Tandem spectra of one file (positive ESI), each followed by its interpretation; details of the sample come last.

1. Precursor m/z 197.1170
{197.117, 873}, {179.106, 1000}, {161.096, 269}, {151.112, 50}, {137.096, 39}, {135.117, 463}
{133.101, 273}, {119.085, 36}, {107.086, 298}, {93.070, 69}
Loliolide, C11H16O3, [M+H]+, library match (level 2). SMILES CC1(C)CC(O)CC2(C)OC(=O)C=C12 Stereochemistry is not determined. Compound class: Organoheterocyclic compounds > Benzofurans. Eluted at 238 s.
Annotated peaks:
197.117 C11H17O3+ (precursor)
179.106 C11H15O2+ (loss of H2O)
161.096 C11H13O+ (loss of 2 H2O)
151.112 C10H15O+ (loss of CH2O2)
137.096 C9H13O+ (loss of C2H4O2)
135.117 C10H15+ (loss of CH2O3)
133.101 C10H13+ (loss of CH2O2 + H2O)
119.085 C9H11+ (loss of C2H6O3)
107.086 C8H11+ (loss of C3H6O3)
93.070 C7H9+

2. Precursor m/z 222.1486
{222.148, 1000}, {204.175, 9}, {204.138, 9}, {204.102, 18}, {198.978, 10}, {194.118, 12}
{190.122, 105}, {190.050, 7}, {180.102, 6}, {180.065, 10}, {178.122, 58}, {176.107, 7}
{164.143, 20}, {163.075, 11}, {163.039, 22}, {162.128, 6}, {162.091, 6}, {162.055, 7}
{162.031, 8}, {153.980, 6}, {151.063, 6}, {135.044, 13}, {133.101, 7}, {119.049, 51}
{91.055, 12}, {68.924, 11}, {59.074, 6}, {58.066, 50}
The ion is C13H20NO2+. Confidence 0.98. Eluted at 226 s.
Annotated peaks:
222.148 C13H20NO2+ (precursor)
204.138 C13H18NO+ (loss of H2O)
194.118 C11H16NO2+ (loss of C2H4)
190.122 C12H16NO+ (loss of CH4O)
180.102 C10H14NO2+ (loss of C3H6)
178.122 C11H16NO+ (loss of C2H4O)
176.107 C11H14NO+ (loss of C2H6O)
164.143 C11H18N+ (loss of C2H2O2)
163.075 C10H11O2+ (loss of C3H9N)
162.128 C11H16N+ (loss of C2H4O2)
162.091 C10H12NO+ (loss of C3H8O)
135.044 C8H7O2+ (loss of C5H13N)
133.101 C10H13+ (loss of C3H7NO2)
119.049 C8H7O+
91.055 C7H7+
58.066 C3H8N+

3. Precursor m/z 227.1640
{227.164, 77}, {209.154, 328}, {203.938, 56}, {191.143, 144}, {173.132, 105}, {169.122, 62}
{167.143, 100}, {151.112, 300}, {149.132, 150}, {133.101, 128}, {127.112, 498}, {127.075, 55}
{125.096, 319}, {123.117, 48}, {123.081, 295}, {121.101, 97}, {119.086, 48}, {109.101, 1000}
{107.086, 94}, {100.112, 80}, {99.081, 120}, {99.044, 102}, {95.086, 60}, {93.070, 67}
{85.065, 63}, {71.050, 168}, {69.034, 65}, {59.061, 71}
Ion C13H23O3+, likely [M+H]+ of C13H22O3; structure open. Confidence 0.89. Eluted at 247 s.
Chance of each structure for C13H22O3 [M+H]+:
0.19 6,6-dimethyl-2,5,10-undecanetrione, CC(=O)CCCC(C)(C)C(=O)CCC(C)=O
0.81 other
Annotated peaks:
227.164 C13H23O3+ (precursor)
209.154 C13H21O2+ (loss of H2O)
191.143 C13H19O+ (loss of 2 H2O)
173.132 C13H17+ (loss of 3 H2O)
169.122 C10H17O2+ (loss of C3H6O)
167.143 C11H19O+ (loss of C2H4O2)
151.112 C10H15O+ (loss of C3H8O2)
149.132 C11H17+ (loss of C2H6O3)
133.101 C10H13+ (loss of C3H10O3)
127.112 C8H15O+
127.075 C7H11O2+
125.096 C8H13O+
123.117 C9H15+
123.081 C8H11O+
121.101 C9H13+
119.086 C9H11+
109.101 C8H13+
107.086 C8H11+
99.081 C6H11O+
99.044 C5H7O2+
95.086 C7H11+
93.070 C7H9+
85.065 C5H9O+
71.050 C4H7O+
69.034 C4H5O+

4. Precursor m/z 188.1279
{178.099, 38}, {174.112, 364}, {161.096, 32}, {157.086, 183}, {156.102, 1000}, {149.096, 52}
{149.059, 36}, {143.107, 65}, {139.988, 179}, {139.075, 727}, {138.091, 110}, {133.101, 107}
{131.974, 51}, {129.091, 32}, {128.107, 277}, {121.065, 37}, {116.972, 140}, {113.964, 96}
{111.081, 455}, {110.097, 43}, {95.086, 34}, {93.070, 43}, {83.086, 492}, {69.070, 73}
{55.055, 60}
Ion C9H18NO3+, likely [M+H]+ of C9H17NO3; structure open. Likely class: Fatty Acyls. Confidence 0.91. Eluted at 234 s.
Chance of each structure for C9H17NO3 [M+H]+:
0.23 methyl 8-amino-8-oxooctanoate, COC(=O)CCCCCCC(N)=O
0.04 9-amino-9-oxononanoic acid, NC(=O)CCCCCCCC(=O)O
0.73 other
Annotated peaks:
174.112 C8H16NO3+ (loss of CH2)
157.086 C8H13O3+ (loss of CH5N)
156.102 C8H14NO2+ (loss of CH4O)
143.107 C8H15O2+ (loss of CH3NO)
139.075 C8H11O2+ (loss of CH7NO)
138.091 C8H12NO+ (loss of CH6O2)
128.107 C7H14NO+ (loss of C2H4O2)
111.081 C7H11O+ (loss of C2H7NO2)
110.097 C7H12N+ (loss of C2H6O3)
93.070 C7H9+ (loss of C2H9NO3)
83.086 C6H11+
69.070 C5H9+
55.055 C4H7+

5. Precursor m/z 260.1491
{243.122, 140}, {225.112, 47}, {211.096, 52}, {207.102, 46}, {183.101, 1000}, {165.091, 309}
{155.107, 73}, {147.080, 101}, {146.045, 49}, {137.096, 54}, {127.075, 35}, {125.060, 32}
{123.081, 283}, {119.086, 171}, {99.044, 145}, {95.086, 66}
The ion is C12H22NO5+. Confidence 1.00. Eluted at 245 s.
Annotated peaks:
243.122 C12H19O5+ (loss of NH3)
225.112 C12H17O4+ (loss of H2O + NH3)
211.096 C11H15O4+ (loss of CH7NO)
207.102 C12H15O3+ (loss of 2 H2O + NH3)
183.101 C10H15O3+ (loss of C2H7NO2)
165.091 C10H13O2+ (loss of C2H9NO3)
155.107 C9H15O2+
147.080 C10H11O+
137.096 C9H13O+
123.081 C8H11O+
119.086 C9H11+
99.044 C5H7O2+
95.086 C7H11+

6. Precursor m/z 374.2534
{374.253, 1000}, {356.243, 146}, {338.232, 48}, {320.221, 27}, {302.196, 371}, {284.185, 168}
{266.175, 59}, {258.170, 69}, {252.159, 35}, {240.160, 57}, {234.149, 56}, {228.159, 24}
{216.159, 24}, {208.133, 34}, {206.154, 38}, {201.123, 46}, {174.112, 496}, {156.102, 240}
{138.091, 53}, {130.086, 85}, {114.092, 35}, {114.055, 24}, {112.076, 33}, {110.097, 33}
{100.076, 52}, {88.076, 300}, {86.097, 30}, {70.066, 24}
Ion C19H36NO6+, likely [M+H]+ of C19H35NO6; structure open. Confidence 0.82. Eluted at 250 s.
Annotated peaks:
374.253 C19H36NO6+ (precursor)
302.196 C15H28NO5+ (loss of C4H8O)
284.185 C15H26NO4+ (loss of C4H10O2)
258.170 C13H24NO4+
240.160 C13H22NO3+
228.159 C12H22NO3+
216.159 C11H22NO3+
174.112 C8H16NO3+
156.102 C8H14NO2+
138.091 C8H12NO+
130.086 C6H12NO2+
114.092 C6H12NO+
114.055 C5H8NO2+
112.076 C6H10NO+
110.097 C7H12N+
100.076 C5H10NO+
88.076 C4H10NO+
86.097 C5H12N+
70.066 C4H8N+

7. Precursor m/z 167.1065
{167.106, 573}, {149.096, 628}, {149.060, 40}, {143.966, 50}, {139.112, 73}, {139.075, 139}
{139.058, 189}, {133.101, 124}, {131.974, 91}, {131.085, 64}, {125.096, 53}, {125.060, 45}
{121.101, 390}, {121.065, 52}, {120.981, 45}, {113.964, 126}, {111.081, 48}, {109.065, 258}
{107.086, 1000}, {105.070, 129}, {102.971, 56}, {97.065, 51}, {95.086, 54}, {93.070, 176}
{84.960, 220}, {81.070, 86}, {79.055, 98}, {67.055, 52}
The ion is C10H15O2+. Confidence 1.00. Eluted at 234 s.
Annotated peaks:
167.106 C10H15O2+ (precursor)
149.096 C10H13O+ (loss of H2O)
139.112 C9H15O+ (loss of CO)
139.075 C8H11O2+ (loss of C2H4)
131.085 C10H11+ (loss of 2 H2O)
125.096 C8H13O+ (loss of C2H2O)
125.060 C7H9O2+ (loss of C3H6)
121.101 C9H13+ (loss of CH2O2)
121.065 C8H9O+ (loss of C2H6O)
111.081 C7H11O+ (loss of C3H4O)
109.065 C7H9O+ (loss of C3H6O)
107.086 C8H11+ (loss of C2H4O2)
105.070 C8H9+ (loss of C2H6O2)
97.065 C6H9O+ (loss of C4H6O)
95.086 C7H11+ (loss of C3H4O2)
93.070 C7H9+ (loss of C3H6O2)
81.070 C6H9+ (loss of C4H6O2)
79.055 C6H7+ (loss of C4H8O2)
67.055 C5H7+

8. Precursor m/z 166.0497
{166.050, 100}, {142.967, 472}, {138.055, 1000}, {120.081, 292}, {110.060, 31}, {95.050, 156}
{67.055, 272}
The ion is C8H8NO3+. Confidence 0.99. Eluted at 235 s.
Annotated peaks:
166.050 C8H8NO3+ (precursor)
138.055 C7H8NO2+ (loss of CO)
95.050 C6H7O+ (loss of C2HNO2)
67.055 C5H7+ (loss of C3HNO3)

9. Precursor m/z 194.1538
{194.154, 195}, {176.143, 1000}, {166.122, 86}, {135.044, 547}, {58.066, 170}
Ion C12H20NO+, likely [M+H]+ of C12H19NO; structure open. Likely class: Pyridines and derivatives. Confidence 0.98. Eluted at 233 s.
Annotated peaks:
194.154 C12H20NO+ (precursor)
176.143 C12H18N+ (loss of H2O)
166.122 C10H16NO+ (loss of C2H4)
58.066 C3H8N+

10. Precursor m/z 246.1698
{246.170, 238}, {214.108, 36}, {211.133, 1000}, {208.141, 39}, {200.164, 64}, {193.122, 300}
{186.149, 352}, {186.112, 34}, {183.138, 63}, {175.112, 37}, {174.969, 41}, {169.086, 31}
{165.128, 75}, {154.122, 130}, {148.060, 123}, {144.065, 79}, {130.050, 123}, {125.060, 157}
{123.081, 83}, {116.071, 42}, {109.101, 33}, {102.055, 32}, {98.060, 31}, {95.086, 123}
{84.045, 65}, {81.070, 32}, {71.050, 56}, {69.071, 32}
The ion is C12H24NO4+. Confidence 1.00. Eluted at 242 s.
Annotated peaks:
246.170 C12H24NO4+ (precursor)
211.133 C12H19O3+ (loss of H2O + NH3)
200.164 C11H22NO2+ (loss of CH2O2)
193.122 C12H17O2+ (loss of 2 H2O + NH3)
186.149 C10H20NO2+ (loss of C2H4O2)
183.138 C11H19O2+ (loss of CH5NO2)
165.128 C11H17O+ (loss of CH7NO3)
154.122 C9H16NO+ (loss of C3H8O3)
148.060 C5H10NO4+ (loss of C7H14)
144.065 C6H10NO3+
130.050 C5H8NO3+
125.060 C7H9O2+
123.081 C8H11O+
116.071 C5H10NO2+
95.086 C7H11+
84.045 C4H6NO+
71.050 C4H7O+

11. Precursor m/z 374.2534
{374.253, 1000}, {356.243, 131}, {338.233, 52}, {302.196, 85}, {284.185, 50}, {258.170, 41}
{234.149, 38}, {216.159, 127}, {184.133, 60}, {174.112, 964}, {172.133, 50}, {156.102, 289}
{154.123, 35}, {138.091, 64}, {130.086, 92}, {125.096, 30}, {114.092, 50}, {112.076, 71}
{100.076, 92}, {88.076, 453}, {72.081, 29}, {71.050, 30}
Ion C19H36NO6+, likely [M+H]+ of C19H35NO6; structure open. Confidence 0.82. Eluted at 243 s.
Annotated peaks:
374.253 C19H36NO6+ (precursor)
356.243 C19H34NO5+ (loss of H2O)
338.233 C19H32NO4+ (loss of 2 H2O)
302.196 C15H28NO5+ (loss of C4H8O)
284.185 C15H26NO4+ (loss of C4H10O2)
258.170 C13H24NO4+
216.159 C11H22NO3+
184.133 C10H18NO2+
174.112 C8H16NO3+
172.133 C9H18NO2+
156.102 C8H14NO2+
138.091 C8H12NO+
130.086 C6H12NO2+
114.092 C6H12NO+
112.076 C6H10NO+
100.076 C5H10NO+
88.076 C4H10NO+

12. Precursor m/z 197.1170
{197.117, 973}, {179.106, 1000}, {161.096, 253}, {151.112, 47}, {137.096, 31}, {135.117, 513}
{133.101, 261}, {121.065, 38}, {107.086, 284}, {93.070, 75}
Neutral formula C11H16O3 ([M+H]+); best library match Loliolide, SMILES CC1(C)CC(O)CC2(C)OC(=O)C=C12. (Benzofurans). Eluted at 232 s.
Annotated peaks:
197.117 C11H17O3+ (precursor)
179.106 C11H15O2+ (loss of H2O)
161.096 C11H13O+ (loss of 2 H2O)
151.112 C10H15O+ (loss of CH2O2)
137.096 C9H13O+ (loss of C2H4O2)
135.117 C10H15+ (loss of CH2O3)
133.101 C10H13+ (loss of CH2O2 + H2O)
121.065 C8H9O+ (loss of C3H8O2)
107.086 C8H11+ (loss of C3H6O3)
93.070 C7H9+

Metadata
Source given for the study: environmental samples
Extract: PPL solid-phase extraction
Material: algae extract
Method: laboratory 9
Dataset: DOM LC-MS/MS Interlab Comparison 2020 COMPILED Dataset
